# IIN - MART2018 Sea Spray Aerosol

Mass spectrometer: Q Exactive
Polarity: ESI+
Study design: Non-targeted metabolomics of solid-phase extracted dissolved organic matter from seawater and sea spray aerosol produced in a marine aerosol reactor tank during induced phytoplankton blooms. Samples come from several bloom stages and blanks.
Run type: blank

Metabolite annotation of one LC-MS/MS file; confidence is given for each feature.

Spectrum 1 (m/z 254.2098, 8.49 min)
strong (>30%): 208.205 [C14H26N+ (CH2O2 lost)] 254.210 [C15H28NO2+ precursor]
medium (5-30%): 81.070 [C6H9+] 90.976 95.085 [C7H11+] 109.101 [C8H13+] 121.100 [C9H13+] 135.116 [C10H15+] 152.143 [C10H18N+] 191.178 [C14H23+ (CH5NO2 lost)]
Which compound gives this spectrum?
Composition C15H28NO2+; not identified further.

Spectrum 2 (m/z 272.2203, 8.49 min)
strong (>30%): 254.210 [C15H28NO2+ (H2O lost)]
medium (5-30%): 95.085 [C7H11+] 109.100 [C8H13+] 121.101 [C9H13+] 135.116 [C10H15+] 191.179 [C14H23+ (CH7NO3 lost)] 195.137 [C12H19O2+ (C3H11NO lost)] 208.205 [C14H26N+ (CH2O2 + H2O lost)] 237.184 [C15H25O2+ (H2O + NH3 lost)] 255.157
Annotation?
Ion C15H30NO3+, likely [M+H]+ of C15H29NO3; structure open.
Possible structures for C15H29NO3 [M+H]+ (probability): 15-amino-15-oxopentadecanoic acid, NC(=O)CCCCCCCCCCCCCC(=O)O (in silico) (0.16) | not listed (0.84)

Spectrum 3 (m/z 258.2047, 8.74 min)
strong (>30%): 226.179 [C13H24NO2+ (CH4O lost)]
medium (5-30%): 81.070 [C6H9+] 83.085 [C6H11+] 95.085 [C7H11+] 107.085 [C8H11+] 121.100 [C9H13+] 163.147 [C12H19+ (C2H9NO3 lost)] 173.131 [C13H17+ (CH11NO3 lost)] 180.173 [C12H22N+ (C2H6O3 lost)] 181.158 [C12H21O+ (C2H7NO2 lost)]
What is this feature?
Composition C14H28NO3+; not identified further. Likely class: Fatty Acyls.

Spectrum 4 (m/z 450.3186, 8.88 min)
strong (>30%): 339.266 [C24H35O+] 414.298 [C26H40NO3+ (2 H2O lost)]
medium (5-30%): 76.039 [C2H6NO2+] 135.116 [C10H15+] 158.080 [C7H12NO3+] 161.132 [C12H17+] 211.147 [C16H19+] 215.178 [C16H23+] 229.157 [C16H21O+] 321.256 [C24H33+]
What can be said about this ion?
Glycoursodeoxycholic acid, CC(CCC(=O)NCC(=O)O)C1CCC2C3C(O)CC4CC(O)CCC4(C)C3CCC12C or a close isomer (C26H43NO5, [M+H]+). Likely class: Steroids and steroid derivatives.
Possible structures for C26H43NO5 [M+H]+ (probability): glycodeoxycholic acid, CC(CCC(=O)NCC(=O)O)C1CCC2C3CCC4CC(O)CCC4(C)C3CC(O)C12C (0.30) | Glycoursodeoxycholic acid, CC(CCC(=O)NCC(=O)O)C1CCC2C3C(O)CC4CC(O)CCC4(C)C3CCC12C (0.11) | not listed (0.59)

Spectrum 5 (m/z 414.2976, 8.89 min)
strong (>30%): 76.039 [C2H6NO2+] 339.266 [C24H35O+ (C2H5NO2 lost)] 414.300 [C26H40NO3+ precursor]
medium (5-30%): 147.116 [C11H15+] 158.080 [C7H12NO3+] 214.953 215.178 [C16H23+] 229.158 [C16H21O+] 321.255 [C24H33+ (C2H7NO3 lost)] 327.078
Annotation?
Composition C26H40NO3+; not identified further. Likely class: Steroids and steroid derivatives. Co-elutes with 4, which gives this ion as a fragment: possibly formed in the source.

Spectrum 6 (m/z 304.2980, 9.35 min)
strong (>30%): 91.054 [C7H7+] 304.298 [C21H38N+ precursor]
medium (5-30%): 208.882 212.236 [C14H30N+ (C7H8 lost)] 226.892 280.866
weak (<5%): 83.049 116.971 123.964 263.085
Best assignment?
Benzododecinium, CCCCCCCCCCCC[N+](C)(C)Cc1ccccc1 or a close isomer (C21H38N, [M]+). Likely class: Benzene and substituted derivatives.
Possible structures for C21H38N [M]+ (probability): Benzododecinium, CCCCCCCCCCCC[N+](C)(C)Cc1ccccc1 (0.95) | not listed (0.05)

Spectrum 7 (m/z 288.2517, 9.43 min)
strong (>30%): 88.075 [C4H10NO+] 106.086 [C4H12NO2+]
medium (5-30%): 227.199 [C14H27O2+ (C2H7NO lost)] 288.252 [C16H34NO3+ precursor]
weak (<5%): 270.241
Annotation?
Lauryl diethanolamide, CCCCCCCCCCCC(=O)N(CCO)CCO or a close isomer (C16H33NO3, [M+H]+). Likely class: Fatty Acyls.
Possible structures for C16H33NO3 [M+H]+ (probability): Lauryl diethanolamide, CCCCCCCCCCCC(=O)N(CCO)CCO (0.16) | not listed (0.84)

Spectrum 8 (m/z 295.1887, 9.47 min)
strong (>30%): 85.028 [C4H5O2+] 101.023 [C4H5O3+] 175.111 [C12H15O+] 221.116 [C13H17O3+ (C4H10O lost)]
medium (5-30%): 83.085 [C6H11+] 139.111 [C9H15O+] 193.121 [C12H17O2+] 203.106 239.126 [C13H19O4+ (C4H8 lost)] 295.189 [C17H27O4+ precursor]
What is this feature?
Ion C17H27O4+, likely [M+H]+ of C17H26O4; structure open.
